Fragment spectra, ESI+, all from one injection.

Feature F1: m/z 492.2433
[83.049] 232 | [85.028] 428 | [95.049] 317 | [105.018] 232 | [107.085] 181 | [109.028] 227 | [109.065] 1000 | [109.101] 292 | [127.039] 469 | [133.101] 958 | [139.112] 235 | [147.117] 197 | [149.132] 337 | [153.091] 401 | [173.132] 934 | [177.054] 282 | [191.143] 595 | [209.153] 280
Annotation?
Ion C22H38NO11+, likely [M+NH4]+ of C22H34O11; structure open. Estimated probability 0.99. tR 4.9 min.
Assigned peaks: 209.153: C13H21O2+ | 191.143: C13H19O+ | 177.054: C10H9O3+ | 173.132: C13H17+ | 153.091: C9H13O2+ | 149.132: C11H17+ | 147.117: C11H15+ | 139.112: C9H15O+ | 133.101: C10H13+ | 127.039: C6H7O3+ | 109.101: C8H13+ | 109.065: C7H9O+ | 109.028: C6H5O2+ | 107.085: C8H11+ | 105.018: C3H5O4+ | 95.049: C6H7O+ | 85.028: C4H5O2+ | 83.049: C5H7O+

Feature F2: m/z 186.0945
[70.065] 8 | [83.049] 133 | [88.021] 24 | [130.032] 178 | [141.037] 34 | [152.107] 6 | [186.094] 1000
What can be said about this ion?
Ion C9H16NOS+, likely [M+H]+ of C9H15NOS; structure open. Estimated probability 0.99. tR 5.2 min.
Assigned peaks: 186.094: C9H16NOS+ precursor | 141.037: C7H9OS+ loss of C2H7N | 130.032: C5H8NOS+ loss of C4H8 | 88.021: C3H6NS+ loss of C6H10O | 83.049: C5H7O+ loss of C4H9NS | 70.065: C4H8N+ loss of C5H8OS
Ranked candidates for C9H15NOS [M+H]+: CN(C)C1=CC(=O)CC(C)(C)S1 (in silico), p=0.13 | not listed, p=0.87

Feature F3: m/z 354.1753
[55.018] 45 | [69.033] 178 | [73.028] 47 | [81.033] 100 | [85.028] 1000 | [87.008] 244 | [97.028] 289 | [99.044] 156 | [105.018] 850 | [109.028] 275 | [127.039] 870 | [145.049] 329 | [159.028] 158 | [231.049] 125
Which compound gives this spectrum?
Ion C14H28NO9+, likely [M+NH4]+ of C14H24O9; structure open. Likely class: Fatty Acyls. Estimated probability 1.00. tR 5.2 min.
Assigned peaks: 159.028: C6H7O5+ loss of C8H21NO4 | 145.049: C6H9O4+ | 127.039: C6H7O3+ | 109.028: C6H5O2+ | 105.018: C3H5O4+ | 99.044: C5H7O2+ | 97.028: C5H5O2+ | 87.008: C3H3O3+ | 85.028: C4H5O2+ | 81.033: C5H5O+ | 73.028: C3H5O2+ | 69.033: C4H5O+ | 55.018: C3H3O+
Ranked candidates for C14H24O9 [M+NH4]+: CC(C)CCOC1OC(COC(=O)CC(=O)O)C(O)C(O)C1O (in silico), p=0.07 | CCCCCOC1OC(COC(=O)CC(=O)O)C(O)C(O)C1O (in silico), p=0.05 | not listed, p=0.88

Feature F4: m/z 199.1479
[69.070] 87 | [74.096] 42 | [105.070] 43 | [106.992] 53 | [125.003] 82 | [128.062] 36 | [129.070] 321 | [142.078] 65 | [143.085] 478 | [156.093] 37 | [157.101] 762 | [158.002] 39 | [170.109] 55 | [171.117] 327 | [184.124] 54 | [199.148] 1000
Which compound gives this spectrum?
The ion is C15H19+. Estimated probability 1.00. tR 4.2 min.
Assigned peaks: 199.148: C15H19+ precursor | 171.117: C13H15+ loss of C2H4 | 157.101: C12H13+ loss of C3H6 | 143.085: C11H11+ loss of C4H8 | 129.070: C10H9+ loss of C5H10 | 105.070: C8H9+ loss of C7H10 | 69.070: C5H9+ loss of C10H10

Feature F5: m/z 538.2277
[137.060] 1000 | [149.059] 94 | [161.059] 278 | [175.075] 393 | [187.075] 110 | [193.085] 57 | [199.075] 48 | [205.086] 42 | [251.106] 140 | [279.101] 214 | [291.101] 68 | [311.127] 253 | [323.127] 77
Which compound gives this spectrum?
Neutral formula C26H32O11 ([M+NH4]+); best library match Dehydrodiconiferyl alcohol 4-O-beta-D-glucopyranoside, SMILES COc1cc(C2Oc3c(OC)cc(C=CCO)cc3C2CO)ccc1OC1OC(CO)C(O)C(O)C1O. A positional isomer or stereoisomer could give the same spectrum. Compound class: Phenylpropanoids and polyketides / 2-arylbenzofuran flavonoids. tR 4.9 min.
Assigned peaks: 311.127: C19H19O4+ | 291.101: C19H15O3+ | 279.101: C18H15O3+ | 251.106: C17H15O2+ | 205.086: C12H13O3+ | 199.075: C13H11O2+ | 193.085: C11H13O3+ | 187.075: C12H11O2+ | 175.075: C11H11O2+ | 161.059: C10H9O2+ | 149.059: C9H9O2+ | 137.060: C8H9O2+

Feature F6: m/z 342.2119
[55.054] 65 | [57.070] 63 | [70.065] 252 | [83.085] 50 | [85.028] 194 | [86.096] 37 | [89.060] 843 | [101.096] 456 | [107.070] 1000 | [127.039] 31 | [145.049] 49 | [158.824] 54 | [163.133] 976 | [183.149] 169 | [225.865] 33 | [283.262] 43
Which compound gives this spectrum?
The ion is C14H32NO8+. Likely class: Organooxygen compounds. Estimated probability 1.00. tR 4.7 min.
Assigned peaks: 163.133: C8H19O3+ loss of C6H13NO5 | 145.049: C6H9O4+ loss of C8H23NO4 | 107.070: C4H11O3+ | 101.096: C6H13O+ | 89.060: C4H9O2+ | 85.028: C4H5O2+ | 83.085: C6H11+ | 57.070: C4H9+ | 55.054: C4H7+

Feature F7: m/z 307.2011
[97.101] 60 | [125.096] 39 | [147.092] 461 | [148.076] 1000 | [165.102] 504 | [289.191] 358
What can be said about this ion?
Ion C17H27N2O3+, likely [M+H]+ of C17H26N2O3; structure open. Likely class: Organooxygen compounds. Estimated probability 0.96. tR 4.9 min.
Assigned peaks: 289.191: C17H25N2O2+ loss of H2O | 165.102: C9H13N2O+ loss of C8H14O2 | 148.076: C9H10NO+ loss of C8H17NO2 | 147.092: C9H11N2+ loss of C8H16O3 | 97.101: C7H13+

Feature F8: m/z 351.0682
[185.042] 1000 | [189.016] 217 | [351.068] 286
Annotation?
Ion C14H16NaO9+, likely [M+Na]+ of C14H16O9; structure open. Likely class: Organooxygen compounds. Estimated probability 0.99. tR 4.2 min.
Assigned peaks: 351.068: C14H16NaO9+ precursor | 189.016: C8H6NaO4+ loss of C6H10O5 | 185.042: C6H10NaO5+ loss of C8H6O4

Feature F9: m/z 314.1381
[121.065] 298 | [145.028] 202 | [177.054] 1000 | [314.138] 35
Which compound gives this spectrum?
The ion is C18H20NO4+. Likely class: Phenols. Estimated probability 1.00. tR 4.8 min.
Assigned peaks: 314.138: C18H20NO4+ precursor | 177.054: C10H9O3+ loss of C8H11NO | 145.028: C9H5O2+ loss of C9H15NO2 | 121.065: C8H9O+ loss of C10H11NO3

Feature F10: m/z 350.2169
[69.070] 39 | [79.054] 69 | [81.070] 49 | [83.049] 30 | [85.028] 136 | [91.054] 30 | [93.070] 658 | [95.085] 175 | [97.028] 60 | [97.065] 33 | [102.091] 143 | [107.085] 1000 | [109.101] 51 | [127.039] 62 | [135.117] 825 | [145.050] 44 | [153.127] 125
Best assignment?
The ion is C16H32NO7+. Likely class: Prenol lipids. Estimated probability 1.00. tR 4.6 min.
Assigned peaks: 153.127: C10H17O+ loss of C6H15NO6 | 145.050: C6H9O4+ | 135.117: C10H15+ | 127.039: C6H7O3+ | 109.101: C8H13+ | 107.085: C8H11+ | 97.028: C5H5O2+ | 95.085: C7H11+ | 93.070: C7H9+ | 85.028: C4H5O2+ | 81.070: C6H9+ | 79.054: C6H7+

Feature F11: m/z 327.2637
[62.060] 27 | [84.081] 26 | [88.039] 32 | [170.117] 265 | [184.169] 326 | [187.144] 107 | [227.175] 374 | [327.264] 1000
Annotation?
Ion C18H35N2O3+, likely [M+H]+ of C18H34N2O3; structure open. Estimated probability 0.84. tR 5.2 min.
Assigned peaks: 327.264: C18H35N2O3+ precursor | 227.175: C12H23N2O2+ loss of C6H12O | 187.144: C9H19N2O2+ loss of C9H16O | 184.169: C11H22NO+ loss of C7H13NO2 | 170.117: C9H16NO2+ loss of C9H19NO | 88.039: C3H6NO2+ | 84.081: C5H10N+ | 62.060: C2H8NO+

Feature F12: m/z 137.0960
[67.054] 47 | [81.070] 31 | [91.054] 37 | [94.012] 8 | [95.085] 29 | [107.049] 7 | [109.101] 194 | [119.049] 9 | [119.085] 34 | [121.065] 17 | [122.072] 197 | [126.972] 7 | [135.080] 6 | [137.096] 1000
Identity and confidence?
The ion is C9H13O+. Estimated probability 1.00. tR 4.4 min.
Assigned peaks: 137.096: C9H13O+ precursor | 122.072: C8H10O+• | 121.065: C8H9O+ loss of CH4 | 119.085: C9H11+ loss of H2O | 109.101: C8H13+ loss of CO | 95.085: C7H11+ loss of C2H2O | 91.054: C7H7+ loss of C2H6O | 81.070: C6H9+ loss of C3H4O | 67.054: C5H7+ loss of C4H6O

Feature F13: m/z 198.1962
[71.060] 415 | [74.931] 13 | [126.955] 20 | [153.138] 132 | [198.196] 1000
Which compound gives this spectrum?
Ion C11H24N3+, likely [M+H]+ of C11H23N3; structure open. Estimated probability 0.91. tR 4.9 min.
Assigned peaks: 198.196: C11H24N3+ precursor | 153.138: C9H17N2+ loss of C2H7N | 71.060: C3H7N2+ loss of C8H17N
Ranked candidates for C11H23N3 [M+H]+: 2-cyclohexyl-1,1,3,3-tetramethylguanidine, CN(C)C(=NC1CCCCC1)N(C)C, p=0.43 | not listed, p=0.57

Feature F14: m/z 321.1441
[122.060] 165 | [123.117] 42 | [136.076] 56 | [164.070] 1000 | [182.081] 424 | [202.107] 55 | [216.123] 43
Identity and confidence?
The ion is C16H21N2O5+. Estimated probability 0.98. tR 4.8 min.
Assigned peaks: 216.123: C10H18NO4+ loss of C6H3NO | 202.107: C9H16NO4+ loss of C7H5NO | 182.081: C9H12NO3+ loss of C7H9NO2 | 164.070: C9H10NO2+ loss of C7H11NO3 | 136.076: C8H10NO+ loss of C8H11NO4 | 123.117: C9H15+ loss of C7H6N2O5 | 122.060: C7H8NO+ loss of C9H13NO4

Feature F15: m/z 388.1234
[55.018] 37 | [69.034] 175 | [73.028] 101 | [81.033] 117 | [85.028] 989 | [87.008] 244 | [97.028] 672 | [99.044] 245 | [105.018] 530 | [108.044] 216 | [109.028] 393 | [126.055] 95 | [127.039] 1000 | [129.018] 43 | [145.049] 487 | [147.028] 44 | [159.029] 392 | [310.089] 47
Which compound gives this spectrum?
The ion is C16H22NO10+. Estimated probability 0.92. tR 5.1 min.
Assigned peaks: 159.029: C6H7O5+ | 147.028: C5H7O5+ | 145.049: C6H9O4+ | 129.018: C5H5O4+ | 127.039: C6H7O3+ | 109.028: C6H5O2+ | 105.018: C3H5O4+ | 99.044: C5H7O2+ | 97.028: C5H5O2+ | 87.008: C3H3O3+ | 85.028: C4H5O2+ | 81.033: C5H5O+ | 73.028: C3H5O2+ | 69.034: C4H5O+

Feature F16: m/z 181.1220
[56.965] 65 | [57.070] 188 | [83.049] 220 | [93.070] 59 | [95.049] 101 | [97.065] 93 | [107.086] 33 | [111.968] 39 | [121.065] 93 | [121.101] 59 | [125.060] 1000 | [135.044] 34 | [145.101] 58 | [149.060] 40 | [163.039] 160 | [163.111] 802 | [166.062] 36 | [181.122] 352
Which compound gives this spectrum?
Ion C11H17O2+, likely [M+H]+ of C11H16O2; structure open. Estimated probability 0.93. tR 4.7 min.
Assigned peaks: 181.122: C11H17O2+ precursor | 163.111: C11H15O+ loss of H2O | 145.101: C11H13+ loss of 2 H2O | 125.060: C7H9O2+ loss of C4H8 | 121.101: C9H13+ loss of C2H4O2 | 121.065: C8H9O+ loss of C3H8O | 97.065: C6H9O+ loss of C5H8O | 95.049: C6H7O+ loss of C5H10O | 93.070: C7H9+ loss of C4H8O2 | 83.049: C5H7O+ loss of C6H10O | 57.070: C4H9+ loss of C7H8O2
Ranked candidates for C11H16O2 [M+H]+: 3-methyl-1-(7-oxabicyclo[2.2.1]heptan-2-yl)but-2-en-1-one, CC(C)=CC(=O)C1CC2CCC1O2, p=0.10 | 2,2-dimethyl-5,6,7,8-tetrahydro-3H-chromen-4-one, CC1(C)CC(=O)C2=C(CCCC2)O1, p=0.06 | CC(C)=CC(=O)CC1CCCC1=O (in silico), p=0.03 | not listed, p=0.81

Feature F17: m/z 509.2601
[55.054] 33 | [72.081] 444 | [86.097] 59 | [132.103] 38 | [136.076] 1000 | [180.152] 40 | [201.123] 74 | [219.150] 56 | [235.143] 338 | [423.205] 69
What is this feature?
Ion C24H37N4O8+, likely [M+H]+ of C24H36N4O8; structure open. Likely class: Polypeptides. Estimated probability 0.96. tR 4.6 min.
Assigned peaks: 235.143: C13H19N2O2+ | 219.150: C13H19N2O+ | 201.123: C9H17N2O3+ | 136.076: C8H10NO+ | 86.097: C5H12N+ | 72.081: C4H10N+
Ranked candidates for C24H36N4O8 [M+H]+: CC(C)C(NC(=O)C(N)Cc1ccc(O)cc1)C(=O)NC(C(=O)NC(CCC(=O)O)C(=O)O)C(C)C (in silico), p=0.08 | CC(C)C(N)C(=O)NC(Cc1ccc(O)cc1)C(=O)NC(C(=O)NC(CCC(=O)O)C(=O)O)C(C)C (in silico), p=0.04 | not listed, p=0.88

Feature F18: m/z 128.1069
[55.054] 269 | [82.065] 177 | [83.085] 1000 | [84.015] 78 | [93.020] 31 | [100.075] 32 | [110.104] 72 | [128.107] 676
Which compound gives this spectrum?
The ion is C7H14NO+. Estimated probability 1.00. tR 5.1 min.
Assigned peaks: 128.107: C7H14NO+ precursor | 83.085: C6H11+ loss of CH3NO | 82.065: C5H8N+ loss of C2H6O | 55.054: C4H7+ loss of C3H7NO
Ranked candidates for C7H13NO [M+H]+: N-Cyclohexylformamide, O=CNC1CCCCC1, p=0.38 | Cyclohexanecarboxamide, NC(=O)C1CCCCC1, p=0.06 | not listed, p=0.56

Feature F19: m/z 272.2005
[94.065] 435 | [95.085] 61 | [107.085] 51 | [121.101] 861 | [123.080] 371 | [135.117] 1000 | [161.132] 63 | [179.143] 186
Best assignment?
The ion is C18H26NO+. Estimated probability 1.00. tR 5.3 min.
Assigned peaks: 179.143: C12H19O+ loss of C6H7N | 161.132: C12H17+ loss of C6H9NO | 135.117: C10H15+ loss of C8H11NO | 123.080: C8H11O+ loss of C10H15N | 121.101: C9H13+ loss of C9H13NO | 107.085: C8H11+ loss of C10H15NO | 95.085: C7H11+ loss of C11H15NO | 94.065: C6H8N+ loss of C12H18O

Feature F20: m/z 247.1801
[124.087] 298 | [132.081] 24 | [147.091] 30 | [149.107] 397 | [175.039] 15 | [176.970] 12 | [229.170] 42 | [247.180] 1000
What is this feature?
Ion C15H23N2O+, likely [M+H]+ of C15H22N2O; structure open. Likely class: Pyridines and derivatives. Estimated probability 1.00. tR 5.3 min.
Assigned peaks: 247.180: C15H23N2O+ precursor | 229.170: C15H21N2+ loss of H2O | 149.107: C9H13N2+ loss of C6H10O | 147.091: C9H11N2+ loss of C6H12O | 132.081: C9H10N+ loss of C6H13NO
Ranked candidates for C15H22N2O [M+H]+: CCCCCC(=O)N1CCCC1c1cccnc1, p=0.44 | CC(C)CCC(=O)N1CCCC1c1cccnc1 (in silico), p=0.05 | not listed, p=0.51

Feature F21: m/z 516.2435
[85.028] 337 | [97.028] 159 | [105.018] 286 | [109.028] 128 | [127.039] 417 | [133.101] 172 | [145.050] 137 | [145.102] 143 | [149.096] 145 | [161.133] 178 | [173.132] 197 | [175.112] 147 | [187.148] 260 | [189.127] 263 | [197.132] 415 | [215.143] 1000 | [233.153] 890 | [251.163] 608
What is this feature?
Ion C24H38NO11+, likely [M+NH4]+ of C24H34O11; structure open. Estimated probability 0.99. tR 5.2 min.
Assigned peaks: 251.163: C15H23O3+ | 233.153: C15H21O2+ | 215.143: C15H19O+ | 197.132: C15H17+ | 189.127: C13H17O+ | 187.148: C14H19+ | 175.112: C12H15O+ | 173.132: C13H17+ | 161.133: C12H17+ | 149.096: C10H13O+ | 145.102: C11H13+ | 145.050: C6H9O4+ | 133.101: C10H13+ | 127.039: C6H7O3+ | 109.028: C6H5O2+ | 105.018: C3H5O4+ | 97.028: C5H5O2+ | 85.028: C4H5O2+

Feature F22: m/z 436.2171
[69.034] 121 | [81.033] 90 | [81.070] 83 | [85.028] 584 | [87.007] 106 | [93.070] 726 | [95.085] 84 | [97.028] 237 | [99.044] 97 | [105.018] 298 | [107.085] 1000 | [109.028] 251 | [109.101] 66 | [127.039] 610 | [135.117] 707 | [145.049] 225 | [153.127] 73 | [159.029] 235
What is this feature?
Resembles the [M+NH4]+ spectrum of 2-[(2E)-4-hydroxy-3,7-dimethylocta-2,6-dienoxy]-6-(hydroxymethyl)oxane-3,4,5-triol (CC(C)=CCC(O)C(C)=CCOC1OC(CO)C(O)C(O)C1O, m/z 350.2173); the precursor differs by +C3H2O3. So [M+NH4]+ of C19H30O10. The scaffold is a hypothesis. tR 5.3 min.
Assigned peaks: 159.029: C6H7O5+ | 153.127: C10H17O+ | 145.049: C6H9O4+ | 135.117: C10H15+ | 127.039: C6H7O3+ | 109.101: C8H13+ | 109.028: C6H5O2+ | 107.085: C8H11+ | 97.028: C5H5O2+ | 95.085: C7H11+ | 93.070: C7H9+ | 85.028: C4H5O2+ | 81.070: C6H9+ | 81.033: C5H5O+ | 69.034: C4H5O+

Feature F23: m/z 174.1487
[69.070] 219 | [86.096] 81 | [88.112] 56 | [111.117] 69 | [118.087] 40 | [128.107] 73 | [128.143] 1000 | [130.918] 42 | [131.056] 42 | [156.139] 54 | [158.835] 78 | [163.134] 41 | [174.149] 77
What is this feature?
Ion C9H20NO2+, likely [M+H]+ of C9H19NO2; structure open. Likely class: Carboxylic acids and derivatives. Estimated probability 0.96. tR 5.0 min.
Assigned peaks: 174.149: C9H20NO2+ precursor | 156.139: C9H18NO+ loss of H2O | 128.143: C8H18N+ loss of CH2O2 | 128.107: C7H14NO+ loss of C2H6O | 111.117: C8H15+ loss of CH5NO2 | 88.112: C5H14N+ loss of C4H6O2 | 86.096: C5H12N+ loss of C4H8O2 | 69.070: C5H9+ loss of C4H11NO2
Ranked candidates for C9H19NO2 [M+H]+: 2-Amino-7-methyloctanoic acid, CC(C)CCCCC(N)C(=O)O, p=0.07 | 2-Aminononanoic acid, CCCCCCCC(N)C(=O)O, p=0.06 | not listed, p=0.87

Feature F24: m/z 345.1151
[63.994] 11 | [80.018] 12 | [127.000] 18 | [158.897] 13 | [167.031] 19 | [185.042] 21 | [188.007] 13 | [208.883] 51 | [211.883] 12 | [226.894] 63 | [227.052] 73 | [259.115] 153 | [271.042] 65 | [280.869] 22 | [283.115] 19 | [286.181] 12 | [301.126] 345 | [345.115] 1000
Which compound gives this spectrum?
Ion C13H22NaO9+, likely [M+Na]+ of C13H22O9; structure open. Estimated probability 0.94. tR 4.4 min.
Assigned peaks: 345.115: C13H22NaO9+ precursor | 301.126: C12H22NaO7+ loss of CO2 | 283.115: C12H20NaO6+ loss of CH2O3 | 271.042: C9H12NaO8+ loss of C4H10O | 259.115: C10H20NaO6+ loss of C3H2O3 | 227.052: C8H12NaO6+ loss of C5H10O3 | 185.042: C6H10NaO5+ loss of C7H12O4 | 167.031: C6H8NaO4+ loss of C7H14O5 | 127.000: C3H4NaO4+
Ranked candidates for C13H22O9 [M+Na]+: CCCCOC1OC(COC(=O)CC(=O)O)C(O)C(O)C1O (in silico), p=0.16 | CC(C)COC1OC(COC(=O)CC(=O)O)C(O)C(O)C1O (in silico), p=0.04 | CCC(C)OC1OC(COC(=O)CC(=O)O)C(O)C(O)C1O (in silico), p=0.03 | not listed, p=0.77

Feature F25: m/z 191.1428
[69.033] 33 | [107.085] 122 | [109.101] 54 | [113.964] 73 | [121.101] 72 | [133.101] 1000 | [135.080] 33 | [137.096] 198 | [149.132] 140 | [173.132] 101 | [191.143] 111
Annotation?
The ion is C13H19O+. Estimated probability 1.00. tR 5.3 min.
Assigned peaks: 191.143: C13H19O+ precursor | 173.132: C13H17+ loss of H2O | 149.132: C11H17+ loss of C2H2O | 137.096: C9H13O+ loss of C4H6 | 133.101: C10H13+ loss of C3H6O | 121.101: C9H13+ loss of C4H6O | 109.101: C8H13+ loss of C5H6O | 107.085: C8H11+ loss of C5H8O

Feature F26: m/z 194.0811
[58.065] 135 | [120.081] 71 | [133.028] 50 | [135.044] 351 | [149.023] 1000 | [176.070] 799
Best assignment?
Ion C10H12NO3+, likely [M+H]+ of C10H11NO3; structure open. Estimated probability 0.90. tR 4.5 min.
Assigned peaks: 176.070: C10H10NO2+ loss of H2O | 149.023: C8H5O3+ loss of C2H7N | 135.044: C8H7O2+ loss of C2H5NO | 133.028: C8H5O2+ loss of C2H7NO | 120.081: C8H10N+ loss of C2H2O3 | 58.065: C3H8N+ loss of C7H4O3
Ranked candidates for C10H11NO3 [M+H]+: 2-(dimethylcarbamoyl)benzoic acid, CN(C)C(=O)c1ccccc1C(=O)O, p=0.10 | 2-(ethylcarbamoyl)benzoic acid, CCNC(=O)c1ccccc1C(=O)O (in silico), p=0.07 | not listed, p=0.83

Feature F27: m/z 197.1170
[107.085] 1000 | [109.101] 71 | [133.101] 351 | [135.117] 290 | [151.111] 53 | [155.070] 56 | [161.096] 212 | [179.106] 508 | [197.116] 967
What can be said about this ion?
Neutral formula C11H16O3 ([M+H]+); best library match Loliolide, SMILES CC1(C)CC(O)CC2(C)OC(=O)C=C12. tR 5.2 min.
Assigned peaks: 197.116: C11H17O3+ precursor | 179.106: C11H15O2+ loss of H2O | 161.096: C11H13O+ loss of 2 H2O | 151.111: C10H15O+ loss of CH2O2 | 135.117: C10H15+ loss of CH2O3 | 133.101: C10H13+ loss of CH2O2 + H2O | 109.101: C8H13+ loss of C3H4O3 | 107.085: C8H11+ loss of C3H6O3

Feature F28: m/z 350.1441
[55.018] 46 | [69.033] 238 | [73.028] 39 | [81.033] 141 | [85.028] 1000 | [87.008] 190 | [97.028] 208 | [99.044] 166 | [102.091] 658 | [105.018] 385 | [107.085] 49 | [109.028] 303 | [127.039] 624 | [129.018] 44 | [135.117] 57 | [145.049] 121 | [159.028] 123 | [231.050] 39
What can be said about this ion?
The ion is C14H24NO9+. Estimated probability 0.97. tR 4.9 min.
Assigned peaks: 159.028: C6H7O5+ loss of C8H17NO4 | 145.049: C6H9O4+ | 135.117: C10H15+ | 129.018: C5H5O4+ | 127.039: C6H7O3+ | 109.028: C6H5O2+ | 107.085: C8H11+ | 105.018: C3H5O4+ | 99.044: C5H7O2+ | 97.028: C5H5O2+ | 87.008: C3H3O3+ | 85.028: C4H5O2+ | 81.033: C5H5O+ | 69.033: C4H5O+ | 55.018: C3H3O+

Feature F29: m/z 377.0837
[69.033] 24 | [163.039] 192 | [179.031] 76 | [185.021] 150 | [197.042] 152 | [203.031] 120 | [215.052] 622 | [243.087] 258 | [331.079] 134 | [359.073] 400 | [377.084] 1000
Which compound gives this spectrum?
The ion is C16H18NaO9+. Likely class: Organooxygen compounds. May be an in-source fragment. Estimated probability 1.00. tR 4.1 min.
Assigned peaks: 377.084: C16H18NaO9+ precursor | 359.073: C16H16NaO8+ loss of H2O | 331.079: C15H16NaO7+ loss of CH2O2 | 215.052: C7H12NaO6+ loss of C9H6O3 | 203.031: C9H8NaO4+ loss of C7H10O5 | 197.042: C7H10NaO5+ loss of C9H8O4 | 185.021: C9H6NaO3+ loss of C7H12O6 | 179.031: C7H8NaO4+ loss of C9H10O5 | 163.039: C9H7O3+

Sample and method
Species: Nicotiana benthamiana
Instrument: Q Exactive
Sample: genotype: transient expression of PmSPS1, KOMT1 and CYP719A26
Study: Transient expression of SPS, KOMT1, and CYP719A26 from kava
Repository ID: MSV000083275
